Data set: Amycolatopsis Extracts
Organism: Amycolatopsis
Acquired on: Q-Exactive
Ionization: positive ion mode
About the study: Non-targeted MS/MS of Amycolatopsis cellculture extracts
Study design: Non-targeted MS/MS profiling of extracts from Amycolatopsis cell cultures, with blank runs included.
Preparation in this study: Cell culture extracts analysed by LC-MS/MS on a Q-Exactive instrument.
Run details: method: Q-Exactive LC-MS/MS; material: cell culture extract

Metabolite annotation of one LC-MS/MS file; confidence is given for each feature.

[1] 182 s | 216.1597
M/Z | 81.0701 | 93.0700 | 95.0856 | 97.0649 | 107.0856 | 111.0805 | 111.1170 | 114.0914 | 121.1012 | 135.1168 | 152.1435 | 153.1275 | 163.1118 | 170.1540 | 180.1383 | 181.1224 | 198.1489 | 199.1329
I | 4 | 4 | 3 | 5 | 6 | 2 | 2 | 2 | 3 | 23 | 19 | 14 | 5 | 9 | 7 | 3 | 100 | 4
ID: Ion C11H22NO3+, likely [M+H]+ of C11H21NO3; structure open. Confidence 1.00.
Possible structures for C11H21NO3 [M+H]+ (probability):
- 11-amino-11-oxoundecanoic acid, NC(=O)CCCCCCCCCC(=O)O (in silico), p=0.19
- 11-amino-2-oxoundecanoic acid, NCCCCCCCCCC(=O)C(=O)O, p=0.03
- other, p=0.78
Peak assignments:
- 198.1489 = C11H20NO2+ (H2O lost)
- 180.1383 = C11H18NO+ (2 H2O lost)
- 170.1540 = C10H20NO+ (CH2O2 lost)
- 163.1118 = C11H15O+ (2 H2O + NH3 lost)
- 153.1275 = C10H17O+ (CH5NO2 lost)
- 152.1435 = C10H18N+ (CH2O2 + H2O lost)
- 135.1168 = C10H15+ (CH7NO3 lost)
- 107.0856 = C8H11+
- 97.0649 = C6H9O+
- 93.0700 = C7H9+

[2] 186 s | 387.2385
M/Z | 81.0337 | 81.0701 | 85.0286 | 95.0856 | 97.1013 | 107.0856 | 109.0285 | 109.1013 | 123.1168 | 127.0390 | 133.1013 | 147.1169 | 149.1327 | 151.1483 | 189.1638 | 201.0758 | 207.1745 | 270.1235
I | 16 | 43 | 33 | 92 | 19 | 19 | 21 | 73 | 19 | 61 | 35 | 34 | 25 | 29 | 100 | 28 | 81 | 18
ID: Best ion formula, uncertain: C20H35O7+. Confidence 0.84.
Peak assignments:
- 207.1745 = C14H23O+
- 201.0758 = C9H13O5+
- 189.1638 = C14H21+
- 151.1483 = C11H19+
- 149.1327 = C11H17+
- 147.1169 = C11H15+
- 133.1013 = C10H13+
- 127.0390 = C6H7O3+
- 123.1168 = C9H15+
- 109.1013 = C8H13+
- 109.0285 = C6H5O2+
- 107.0856 = C8H11+
- 97.1013 = C7H13+
- 95.0856 = C7H11+
- 85.0286 = C4H5O2+
- 81.0701 = C6H9+
- 81.0337 = C5H5O+

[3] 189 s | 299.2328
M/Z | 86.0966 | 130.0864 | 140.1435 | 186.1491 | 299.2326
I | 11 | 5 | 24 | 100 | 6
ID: Best formula C16H30N2O3 as [M+H]+; not identified further.
Peak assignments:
- 299.2326 = C16H31N2O3+ precursor
- 186.1491 = C10H20NO2+
- 140.1435 = C9H18N+
- 130.0864 = C6H12NO2+
- 86.0966 = C5H12N+

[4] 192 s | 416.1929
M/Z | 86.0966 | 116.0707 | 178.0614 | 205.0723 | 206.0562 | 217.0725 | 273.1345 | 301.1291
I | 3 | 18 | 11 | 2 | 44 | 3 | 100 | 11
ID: Ion C20H26N5O5+, likely [M+H]+ of C20H25N5O5; structure open. Class: Carboxylic acids and derivatives. Confidence 0.97.
Peak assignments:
- 301.1291 = C15H17N4O3+
- 273.1345 = C14H17N4O2+
- 206.0562 = C9H8N3O3+
- 178.0614 = C8H8N3O2+
- 116.0707 = C5H10NO2+

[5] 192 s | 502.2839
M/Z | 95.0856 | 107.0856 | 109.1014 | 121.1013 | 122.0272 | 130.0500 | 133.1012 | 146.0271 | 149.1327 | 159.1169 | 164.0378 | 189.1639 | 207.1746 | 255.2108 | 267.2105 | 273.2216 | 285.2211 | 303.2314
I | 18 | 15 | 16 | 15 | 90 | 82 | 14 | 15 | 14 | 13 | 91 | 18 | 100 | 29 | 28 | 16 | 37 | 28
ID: Ion C25H44NO7S+, likely [M+H]+ of C25H43NO7S; structure open. Confidence 0.95.
Peak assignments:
- 303.2314 = C20H31O2+
- 285.2211 = C20H29O+
- 273.2216 = C19H29O+
- 267.2105 = C20H27+
- 255.2108 = C19H27+
- 207.1746 = C14H23O+
- 189.1639 = C14H21+
- 164.0378 = C5H10NO3S+
- 159.1169 = C12H15+
- 149.1327 = C11H17+
- 146.0271 = C5H8NO2S+
- 133.1012 = C10H13+
- 130.0500 = C5H8NO3+
- 122.0272 = C3H8NO2S+
- 121.1013 = C9H13+
- 109.1014 = C8H13+
- 107.0856 = C8H11+
- 95.0856 = C7H11+

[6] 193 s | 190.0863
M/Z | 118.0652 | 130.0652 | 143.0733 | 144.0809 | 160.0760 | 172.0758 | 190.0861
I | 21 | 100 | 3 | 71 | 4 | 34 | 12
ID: Level 3: related to the [M+H]+ ion of Indolelactic acid, O=C(O)C(O)Cc1c[nH]c2ccccc12, with -O (-15.9949 Da). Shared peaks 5, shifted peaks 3. That gives C11H11NO2 ([M+H]+). The link is tentative.
Peak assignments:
- 190.0861 = C11H12NO2+ precursor
- 172.0758 = C11H10NO+ (H2O lost)
- 160.0760 = C10H10NO+ (CH2O lost)
- 144.0809 = C10H10N+ (CH2O2 lost)
- 130.0652 = C9H8N+ (C2H4O2 lost)
- 118.0652 = C8H8N+ (C3H4O2 lost)

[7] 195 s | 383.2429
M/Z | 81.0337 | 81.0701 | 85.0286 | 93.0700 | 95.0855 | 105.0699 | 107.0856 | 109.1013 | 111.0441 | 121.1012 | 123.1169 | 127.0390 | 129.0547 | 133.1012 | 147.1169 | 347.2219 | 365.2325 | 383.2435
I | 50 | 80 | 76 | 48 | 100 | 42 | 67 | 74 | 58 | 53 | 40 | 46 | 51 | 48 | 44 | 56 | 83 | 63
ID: Composition C21H35O6+; not identified further. This ion alone may not settle the call. Confidence 0.95.
Peak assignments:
- 383.2435 = C21H35O6+ precursor
- 365.2325 = C21H33O5+ (H2O lost)
- 347.2219 = C21H31O4+ (2 H2O lost)
- 147.1169 = C11H15+
- 133.1012 = C10H13+
- 129.0547 = C6H9O3+
- 127.0390 = C6H7O3+
- 123.1169 = C9H15+
- 121.1012 = C9H13+
- 111.0441 = C6H7O2+
- 109.1013 = C8H13+
- 107.0856 = C8H11+
- 105.0699 = C8H9+
- 95.0855 = C7H11+
- 93.0700 = C7H9+
- 85.0286 = C4H5O2+
- 81.0701 = C6H9+
- 81.0337 = C5H5O+

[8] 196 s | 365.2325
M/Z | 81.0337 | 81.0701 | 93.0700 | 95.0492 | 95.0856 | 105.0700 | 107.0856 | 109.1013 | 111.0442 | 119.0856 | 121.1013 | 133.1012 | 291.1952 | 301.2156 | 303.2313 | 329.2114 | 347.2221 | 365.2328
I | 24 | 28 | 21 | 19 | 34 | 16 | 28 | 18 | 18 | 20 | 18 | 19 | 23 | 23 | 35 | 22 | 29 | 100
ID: Composition C21H33O5+; not identified further. Confidence 0.99. Possibly an in-source product of 7.
Peak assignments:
- 365.2328 = C21H33O5+ precursor
- 347.2221 = C21H31O4+ (H2O lost)
- 329.2114 = C21H29O3+ (2 H2O lost)
- 303.2313 = C20H31O2+ (CH2O3 lost)
- 301.2156 = C20H29O2+ (CH2O2 + H2O lost)
- 291.1952 = C18H27O3+ (C3H6O2 lost)
- 133.1012 = C10H13+
- 121.1013 = C9H13+
- 119.0856 = C9H11+
- 111.0442 = C6H7O2+
- 109.1013 = C8H13+
- 107.0856 = C8H11+
- 105.0700 = C8H9+
- 95.0856 = C7H11+
- 95.0492 = C6H7O+
- 93.0700 = C7H9+
- 81.0701 = C6H9+
- 81.0337 = C5H5O+

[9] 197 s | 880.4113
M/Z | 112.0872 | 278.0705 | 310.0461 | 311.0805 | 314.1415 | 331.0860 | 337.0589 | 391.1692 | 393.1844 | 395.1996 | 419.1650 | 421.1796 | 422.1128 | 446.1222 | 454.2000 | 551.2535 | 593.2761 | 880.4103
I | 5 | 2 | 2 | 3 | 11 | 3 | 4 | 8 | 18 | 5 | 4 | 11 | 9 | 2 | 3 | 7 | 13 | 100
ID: No confident match or formula.

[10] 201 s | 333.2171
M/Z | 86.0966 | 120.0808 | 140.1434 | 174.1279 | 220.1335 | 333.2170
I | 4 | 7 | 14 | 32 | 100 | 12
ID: Ion C19H29N2O3+; neutral C19H28N2O3, RDBE 7; structure open.
Peak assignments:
- 333.2170 = C19H29N2O3+ precursor
- 220.1335 = C13H18NO2+
- 174.1279 = C12H16N+
- 140.1434 = C9H18N+
- 120.0808 = C8H10N+
- 86.0966 = C5H12N+

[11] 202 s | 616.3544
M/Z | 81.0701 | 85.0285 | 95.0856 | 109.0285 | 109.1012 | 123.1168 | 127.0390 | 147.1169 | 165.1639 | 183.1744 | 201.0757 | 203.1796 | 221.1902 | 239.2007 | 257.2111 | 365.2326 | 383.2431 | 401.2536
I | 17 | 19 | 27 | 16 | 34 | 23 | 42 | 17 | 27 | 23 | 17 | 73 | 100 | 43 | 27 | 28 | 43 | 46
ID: Ion C27H54NO14+, likely [M+NH4]+ of C27H50O14; structure open. Confidence 0.98.
Peak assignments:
- 257.2111 = C15H29O3+
- 239.2007 = C15H27O2+
- 221.1902 = C15H25O+
- 203.1796 = C15H23+
- 201.0757 = C9H13O5+
- 183.1744 = C12H23O+
- 165.1639 = C12H21+
- 147.1169 = C11H15+
- 127.0390 = C6H7O3+
- 123.1168 = C9H15+
- 109.1012 = C8H13+
- 109.0285 = C6H5O2+
- 95.0856 = C7H11+
- 85.0285 = C4H5O2+
- 81.0701 = C6H9+

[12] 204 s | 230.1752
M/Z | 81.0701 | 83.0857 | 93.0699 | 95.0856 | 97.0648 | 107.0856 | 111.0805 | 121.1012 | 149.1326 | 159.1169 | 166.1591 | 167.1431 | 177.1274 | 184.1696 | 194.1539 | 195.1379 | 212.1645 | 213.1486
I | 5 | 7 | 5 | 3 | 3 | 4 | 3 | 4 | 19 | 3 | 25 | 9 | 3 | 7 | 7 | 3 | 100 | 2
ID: Ion C12H24NO3+, likely [M+H]+ of C12H23NO3; structure open. Confidence 0.98.
Possible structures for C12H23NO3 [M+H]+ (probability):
- 12-amino-12-oxododecanoic acid, NC(=O)CCCCCCCCCCC(=O)O (in silico), p=0.21
- other, p=0.79
Peak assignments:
- 212.1645 = C12H22NO2+ (H2O lost)
- 194.1539 = C12H20NO+ (2 H2O lost)
- 184.1696 = C11H22NO+ (CH2O2 lost)
- 167.1431 = C11H19O+ (CH5NO2 lost)
- 166.1591 = C11H20N+ (CH2O2 + H2O lost)
- 149.1326 = C11H17+ (CH7NO3 lost)
- 93.0699 = C7H9+
- 83.0857 = C6H11+
- 81.0701 = C6H9+

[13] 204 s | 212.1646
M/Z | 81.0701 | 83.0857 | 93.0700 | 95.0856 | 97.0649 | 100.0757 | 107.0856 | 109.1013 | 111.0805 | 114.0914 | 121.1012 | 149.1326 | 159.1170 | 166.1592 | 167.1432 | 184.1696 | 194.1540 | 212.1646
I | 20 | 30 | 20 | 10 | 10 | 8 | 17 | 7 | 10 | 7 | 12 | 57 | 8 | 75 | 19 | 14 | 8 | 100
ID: Composition C12H22NO2+; not identified further. Confidence 1.00.
Peak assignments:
- 212.1646 = C12H22NO2+ precursor
- 194.1540 = C12H20NO+ (H2O lost)
- 184.1696 = C11H22NO+ (CO lost)
- 167.1432 = C11H19O+ (CH3NO lost)
- 166.1592 = C11H20N+ (CH2O2 lost)
- 159.1170 = C12H15+ (2 H2O + NH3 lost)
- 149.1326 = C11H17+ (CH5NO2 lost)
- 121.1012 = C9H13+ (C3H9NO2 lost)
- 114.0914 = C6H12NO+ (C6H10O lost)
- 111.0805 = C7H11O+
- 109.1013 = C8H13+
- 107.0856 = C8H11+
- 100.0757 = C5H10NO+
- 97.0649 = C6H9O+
- 95.0856 = C7H11+
- 93.0700 = C7H9+
- 83.0857 = C6H11+
- 81.0701 = C6H9+

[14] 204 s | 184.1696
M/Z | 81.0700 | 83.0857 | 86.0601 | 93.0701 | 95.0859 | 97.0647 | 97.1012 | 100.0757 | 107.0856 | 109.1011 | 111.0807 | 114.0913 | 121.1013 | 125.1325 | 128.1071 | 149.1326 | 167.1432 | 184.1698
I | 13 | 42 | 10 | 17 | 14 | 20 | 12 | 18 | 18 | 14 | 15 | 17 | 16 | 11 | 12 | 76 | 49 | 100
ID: Composition C11H22NO+; not identified further. Confidence 1.00.
Peak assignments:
- 184.1698 = C11H22NO+ precursor
- 167.1432 = C11H19O+ (NH3 lost)
- 149.1326 = C11H17+ (H2O + NH3 lost)
- 128.1071 = C7H14NO+ (C4H8 lost)
- 125.1325 = C9H17+ (C2H5NO lost)
- 121.1013 = C9H13+ (C2H9NO lost)
- 114.0913 = C6H12NO+ (C5H10 lost)
- 111.0807 = C7H11O+ (C4H11N lost)
- 109.1011 = C8H13+ (C3H9NO lost)
- 107.0856 = C8H11+ (C3H11NO lost)
- 100.0757 = C5H10NO+ (C6H12 lost)
- 97.1012 = C7H13+ (C4H9NO lost)
- 97.0647 = C6H9O+ (C5H13N lost)
- 95.0859 = C7H11+ (C4H11NO lost)
- 93.0701 = C7H9+ (C4H13NO lost)
- 86.0601 = C4H8NO+ (C7H14 lost)
- 83.0857 = C6H11+
- 81.0700 = C6H9+

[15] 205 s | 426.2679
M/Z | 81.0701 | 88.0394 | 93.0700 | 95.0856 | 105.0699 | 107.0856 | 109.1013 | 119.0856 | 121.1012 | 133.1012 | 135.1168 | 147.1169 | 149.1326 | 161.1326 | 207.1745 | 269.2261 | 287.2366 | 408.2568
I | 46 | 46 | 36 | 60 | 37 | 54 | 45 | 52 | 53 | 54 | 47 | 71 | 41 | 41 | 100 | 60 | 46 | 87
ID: Ion C23H40NO4S+, likely [M+H]+ of C23H39NO4S; structure open. Confidence 0.93.
Peak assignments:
- 408.2568 = C23H38NO3S+ (H2O lost)
- 287.2366 = C20H31O+
- 269.2261 = C20H29+
- 207.1745 = C14H23O+
- 161.1326 = C12H17+
- 149.1326 = C11H17+
- 147.1169 = C11H15+
- 135.1168 = C10H15+
- 133.1012 = C10H13+
- 121.1012 = C9H13+
- 119.0856 = C9H11+
- 109.1013 = C8H13+
- 107.0856 = C8H11+
- 105.0699 = C8H9+
- 95.0856 = C7H11+
- 93.0700 = C7H9+
- 88.0394 = C3H6NO2+
- 81.0701 = C6H9+

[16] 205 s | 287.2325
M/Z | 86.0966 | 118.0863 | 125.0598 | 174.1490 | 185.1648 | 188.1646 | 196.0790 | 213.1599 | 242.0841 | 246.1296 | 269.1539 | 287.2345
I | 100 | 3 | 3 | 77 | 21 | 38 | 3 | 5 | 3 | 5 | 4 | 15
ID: Ion C15H31N2O3+, likely [M+H]+ of C15H30N2O3; structure open. Confidence 0.98.
Peak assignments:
- 287.2345 = C15H31N2O3+ precursor
- 213.1599 = C11H21N2O2+ (C4H10O lost)
- 188.1646 = C10H22NO2+ (C5H9NO lost)
- 185.1648 = C10H21N2O+
- 174.1490 = C9H20NO2+
- 86.0966 = C5H12N+

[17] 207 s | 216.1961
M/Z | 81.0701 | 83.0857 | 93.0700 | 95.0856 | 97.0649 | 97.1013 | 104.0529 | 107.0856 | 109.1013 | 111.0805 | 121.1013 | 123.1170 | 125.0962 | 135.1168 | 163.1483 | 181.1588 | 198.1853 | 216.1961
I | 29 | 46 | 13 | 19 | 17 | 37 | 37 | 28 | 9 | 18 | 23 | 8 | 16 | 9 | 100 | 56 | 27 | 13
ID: Composition C12H26NO2+; not identified further. Confidence 1.00.
Peak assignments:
- 216.1961 = C12H26NO2+ precursor
- 198.1853 = C12H24NO+ (H2O lost)
- 181.1588 = C12H21O+ (H2O + NH3 lost)
- 163.1483 = C12H19+ (2 H2O + NH3 lost)
- 135.1168 = C10H15+ (C2H11NO2 lost)
- 123.1170 = C9H15+ (C3H11NO2 lost)
- 121.1013 = C9H13+ (C3H13NO2 lost)
- 111.0805 = C7H11O+
- 109.1013 = C8H13+
- 107.0856 = C8H11+
- 97.1013 = C7H13+
- 97.0649 = C6H9O+
- 95.0856 = C7H11+
- 93.0700 = C7H9+
- 83.0857 = C6H11+
- 81.0701 = C6H9+

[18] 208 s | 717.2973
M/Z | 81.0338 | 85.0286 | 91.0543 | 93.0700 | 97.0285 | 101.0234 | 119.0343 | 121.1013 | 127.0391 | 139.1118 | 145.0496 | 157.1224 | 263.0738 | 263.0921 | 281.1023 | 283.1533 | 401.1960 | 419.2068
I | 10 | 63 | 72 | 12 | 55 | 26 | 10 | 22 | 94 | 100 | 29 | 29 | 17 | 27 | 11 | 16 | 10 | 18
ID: Best ion formula, uncertain: C33H49O17+. Confidence 0.60.
Peak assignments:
- 419.2068 = C23H31O7+
- 401.1960 = C23H29O6+
- 283.1533 = C15H23O5+
- 281.1023 = C14H17O6+
- 263.0921 = C14H15O5+
- 157.1224 = C9H17O2+
- 145.0496 = C6H9O4+
- 139.1118 = C9H15O+
- 127.0391 = C6H7O3+
- 121.1013 = C9H13+
- 119.0343 = C4H7O4+
- 101.0234 = C4H5O3+
- 97.0285 = C5H5O2+
- 93.0700 = C7H9+
- 91.0543 = C7H7+
- 85.0286 = C4H5O2+
- 81.0338 = C5H5O+

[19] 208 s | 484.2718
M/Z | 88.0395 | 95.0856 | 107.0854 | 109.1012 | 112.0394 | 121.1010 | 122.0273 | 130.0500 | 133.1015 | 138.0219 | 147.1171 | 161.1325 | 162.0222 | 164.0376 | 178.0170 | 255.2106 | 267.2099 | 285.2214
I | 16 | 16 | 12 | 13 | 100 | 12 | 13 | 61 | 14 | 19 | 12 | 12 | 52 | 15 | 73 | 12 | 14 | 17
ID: Ion C25H42NO6S+, likely [M+H]+ of C25H41NO6S; structure open. Class: Prenol lipids. Confidence 0.92.
Peak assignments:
- 285.2214 = C20H29O+
- 267.2099 = C20H27+
- 255.2106 = C19H27+
- 178.0170 = C5H8NO4S+
- 164.0376 = C5H10NO3S+
- 162.0222 = C5H8NO3S+
- 161.1325 = C12H17+
- 147.1171 = C11H15+
- 138.0219 = C3H8NO3S+
- 133.1015 = C10H13+
- 130.0500 = C5H8NO3+
- 122.0273 = C3H8NO2S+
- 121.1010 = C9H13+
- 112.0394 = C5H6NO2+
- 109.1012 = C8H13+
- 107.0854 = C8H11+
- 95.0856 = C7H11+
- 88.0395 = C3H6NO2+

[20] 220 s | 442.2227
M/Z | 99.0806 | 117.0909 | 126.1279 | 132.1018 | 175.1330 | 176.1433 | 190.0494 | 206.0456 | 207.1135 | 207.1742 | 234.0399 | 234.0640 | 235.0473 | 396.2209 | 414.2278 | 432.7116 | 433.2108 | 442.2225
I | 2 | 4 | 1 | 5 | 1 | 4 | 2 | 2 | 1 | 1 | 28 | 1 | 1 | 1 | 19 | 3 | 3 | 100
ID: Ion C25H32NO6+, likely [M+H]+ of C25H31NO6; structure open. Confidence 0.92.
Peak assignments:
- 442.2225 = C25H32NO6+ precursor
- 414.2278 = C24H32NO5+ (CO lost)
- 234.0399 = C11H8NO5+
- 206.0456 = C10H8NO4+
- 190.0494 = C10H8NO3+
- 176.1433 = C12H18N+
- 175.1330 = C9H19O3+
- 132.1018 = C6H14NO2+
- 117.0909 = C6H13O2+
- 99.0806 = C6H11O+

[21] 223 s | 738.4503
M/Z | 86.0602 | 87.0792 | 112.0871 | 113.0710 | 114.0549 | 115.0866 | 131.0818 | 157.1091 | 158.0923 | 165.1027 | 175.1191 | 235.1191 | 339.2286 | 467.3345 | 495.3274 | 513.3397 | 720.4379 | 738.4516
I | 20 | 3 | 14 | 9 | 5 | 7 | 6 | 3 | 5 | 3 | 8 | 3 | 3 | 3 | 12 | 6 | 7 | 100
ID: Ion C40H58F2N7O4+; neutral C40H57F2N7O4, RDBE 15; structure open.
Peak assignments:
- 738.4516 = C40H58F2N7O4+ precursor
- 720.4379 = C40H56F2N7O3+ (H2O lost)
- 175.1191 = C6H15N4O2+
- 158.0923 = C6H12N3O2+
- 157.1091 = C6H13N4O+
- 131.0818 = C5H11N2O2+
- 115.0866 = C5H11N2O+
- 114.0549 = C5H8NO2+
- 113.0710 = C5H9N2O+
- 112.0871 = C5H10N3+
- 86.0602 = C4H8NO+

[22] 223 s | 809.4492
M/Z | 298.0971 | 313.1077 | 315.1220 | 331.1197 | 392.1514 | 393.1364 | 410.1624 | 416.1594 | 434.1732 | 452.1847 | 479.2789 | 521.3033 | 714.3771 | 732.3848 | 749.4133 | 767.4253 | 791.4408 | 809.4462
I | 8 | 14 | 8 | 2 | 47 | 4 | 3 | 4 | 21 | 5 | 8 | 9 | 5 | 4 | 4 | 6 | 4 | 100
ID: Not annotated.

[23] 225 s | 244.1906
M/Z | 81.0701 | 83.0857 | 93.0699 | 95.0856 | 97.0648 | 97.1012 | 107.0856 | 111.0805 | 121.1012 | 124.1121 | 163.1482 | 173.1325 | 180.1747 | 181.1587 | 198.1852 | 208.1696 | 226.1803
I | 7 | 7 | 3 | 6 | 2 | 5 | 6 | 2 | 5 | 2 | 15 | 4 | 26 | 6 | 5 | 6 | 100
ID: Ion C13H26NO3+, likely [M+H]+ of C13H25NO3; structure open. Confidence 0.99.
Possible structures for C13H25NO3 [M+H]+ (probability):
- 13-amino-13-oxotridecanoic acid, NC(=O)CCCCCCCCCCCC(=O)O (in silico), p=0.21
- other, p=0.79
Peak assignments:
- 226.1803 = C13H24NO2+ (H2O lost)
- 208.1696 = C13H22NO+ (2 H2O lost)
- 198.1852 = C12H24NO+ (CH2O2 lost)
- 181.1587 = C12H21O+ (CH5NO2 lost)
- 180.1747 = C12H22N+ (CH2O2 + H2O lost)
- 163.1482 = C12H19+ (CH7NO3 lost)
- 121.1012 = C9H13+
- 107.0856 = C8H11+
- 97.1012 = C7H13+
- 95.0856 = C7H11+
- 83.0857 = C6H11+
- 81.0701 = C6H9+

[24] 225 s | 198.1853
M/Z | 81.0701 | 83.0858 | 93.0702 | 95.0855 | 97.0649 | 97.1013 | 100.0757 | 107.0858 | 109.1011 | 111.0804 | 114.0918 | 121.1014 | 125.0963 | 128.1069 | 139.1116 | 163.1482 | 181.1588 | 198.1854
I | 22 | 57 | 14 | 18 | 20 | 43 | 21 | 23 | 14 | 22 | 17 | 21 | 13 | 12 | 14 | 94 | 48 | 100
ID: Composition C12H24NO+; not identified further. Confidence 1.00.
Peak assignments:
- 198.1854 = C12H24NO+ precursor
- 181.1588 = C12H21O+ (NH3 lost)
- 163.1482 = C12H19+ (H2O + NH3 lost)
- 139.1116 = C9H15O+ (C3H9N lost)
- 128.1069 = C7H14NO+ (C5H10 lost)
- 125.0963 = C8H13O+ (C4H11N lost)
- 121.1014 = C9H13+ (C3H11NO lost)
- 114.0918 = C6H12NO+ (C6H12 lost)
- 111.0804 = C7H11O+ (C5H13N lost)
- 109.1011 = C8H13+ (C4H11NO lost)
- 107.0858 = C8H11+ (C4H13NO lost)
- 100.0757 = C5H10NO+ (C7H14 lost)
- 97.1013 = C7H13+
- 97.0649 = C6H9O+
- 95.0855 = C7H11+
- 93.0702 = C7H9+
- 83.0858 = C6H11+
- 81.0701 = C6H9+

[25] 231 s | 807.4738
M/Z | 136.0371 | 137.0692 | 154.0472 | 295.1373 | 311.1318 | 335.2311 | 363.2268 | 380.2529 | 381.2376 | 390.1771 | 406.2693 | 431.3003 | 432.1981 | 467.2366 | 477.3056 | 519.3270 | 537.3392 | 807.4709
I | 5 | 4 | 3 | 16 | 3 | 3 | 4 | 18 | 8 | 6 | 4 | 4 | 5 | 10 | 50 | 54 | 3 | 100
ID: Unassigned.

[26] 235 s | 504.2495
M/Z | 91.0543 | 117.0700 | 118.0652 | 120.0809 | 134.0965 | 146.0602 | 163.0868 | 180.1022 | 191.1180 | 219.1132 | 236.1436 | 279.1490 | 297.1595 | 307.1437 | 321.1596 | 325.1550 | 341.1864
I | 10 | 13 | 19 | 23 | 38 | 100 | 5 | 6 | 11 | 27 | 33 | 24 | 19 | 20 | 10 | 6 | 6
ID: Ion C29H34N3O5+, likely [M+H]+ of C29H33N3O5; structure open. Confidence 0.96.
Peak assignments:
- 341.1864 = C20H25N2O3+
- 325.1550 = C19H21N2O3+
- 321.1596 = C20H21N2O2+
- 307.1437 = C19H19N2O2+
- 297.1595 = C18H21N2O2+
- 279.1490 = C18H19N2O+
- 236.1436 = C17H18N+
- 219.1132 = C12H15N2O2+
- 191.1180 = C11H15N2O+
- 180.1022 = C10H14NO2+
- 163.0868 = C9H11N2O+
- 146.0602 = C9H8NO+
- 134.0965 = C9H12N+
- 120.0809 = C8H10N+
- 118.0652 = C8H8N+
- 117.0700 = C9H9+
- 91.0543 = C7H7+

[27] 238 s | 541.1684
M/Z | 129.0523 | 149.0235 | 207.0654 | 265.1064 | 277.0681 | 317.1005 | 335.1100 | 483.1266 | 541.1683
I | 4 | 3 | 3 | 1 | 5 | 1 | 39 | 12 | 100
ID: Ion C26H30NaO11+, likely [M+Na]+ of C26H30O11; structure open. Confidence 0.98.
Peak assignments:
- 541.1683 = C26H30NaO11+ precursor
- 335.1100 = C15H20NaO7+
- 277.0681 = C12H14NaO6+
- 207.0654 = C11H11O4+
- 149.0235 = C8H5O3+
- 129.0523 = C4H10NaO3+

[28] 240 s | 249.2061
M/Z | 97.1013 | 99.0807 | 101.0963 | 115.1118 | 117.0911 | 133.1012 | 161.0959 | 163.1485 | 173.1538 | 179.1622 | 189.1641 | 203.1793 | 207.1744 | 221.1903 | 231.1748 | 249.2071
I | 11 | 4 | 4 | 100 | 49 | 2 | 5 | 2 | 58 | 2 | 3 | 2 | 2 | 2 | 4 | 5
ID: Ion C13H29O4+, likely [M+H]+ of C13H28O4; structure open. Confidence 0.97.
Possible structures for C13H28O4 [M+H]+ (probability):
- Tri(propylene glycol) butyl ether, CCCCOCC(C)OCC(C)OCC(C)O, p=0.30
- 2-[2-(2-butoxypropoxy)propoxy]propan-1-ol, CCCCOC(C)COC(C)COC(C)CO, p=0.08
- 1-[1-(2-butoxypropoxy)propan-2-yloxy]propan-2-ol, CCCCOC(C)COCC(C)OCC(C)O, p=0.04
- other, p=0.58
Peak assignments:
- 249.2071 = C13H29O4+ precursor
- 173.1538 = C10H21O2+ (C3H8O2 lost)
- 117.0911 = C6H13O2+
- 115.1118 = C7H15O+
- 99.0807 = C6H11O+
- 97.1013 = C7H13+

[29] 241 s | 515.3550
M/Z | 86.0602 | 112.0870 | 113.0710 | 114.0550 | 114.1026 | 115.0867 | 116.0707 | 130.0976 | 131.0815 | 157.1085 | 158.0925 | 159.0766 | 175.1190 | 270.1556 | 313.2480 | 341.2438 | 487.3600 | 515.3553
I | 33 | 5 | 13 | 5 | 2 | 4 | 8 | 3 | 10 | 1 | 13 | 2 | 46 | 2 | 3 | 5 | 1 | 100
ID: Ion C24H47N6O6+, likely [M+H]+ of C24H46N6O6; structure open. Confidence 0.95.
Peak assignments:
- 515.3553 = C24H47N6O6+ precursor
- 341.2438 = C18H33N2O4+
- 313.2480 = C17H33N2O3+
- 175.1190 = C6H15N4O2+
- 159.0766 = C6H11N2O3+
- 158.0925 = C6H12N3O2+
- 131.0815 = C5H11N2O2+
- 130.0976 = C5H12N3O+
- 116.0707 = C5H10NO2+
- 115.0867 = C5H11N2O+
- 114.1026 = C5H12N3+
- 114.0550 = C5H8NO2+
- 113.0710 = C5H9N2O+
- 112.0870 = C5H10N3+
- 86.0602 = C4H8NO+
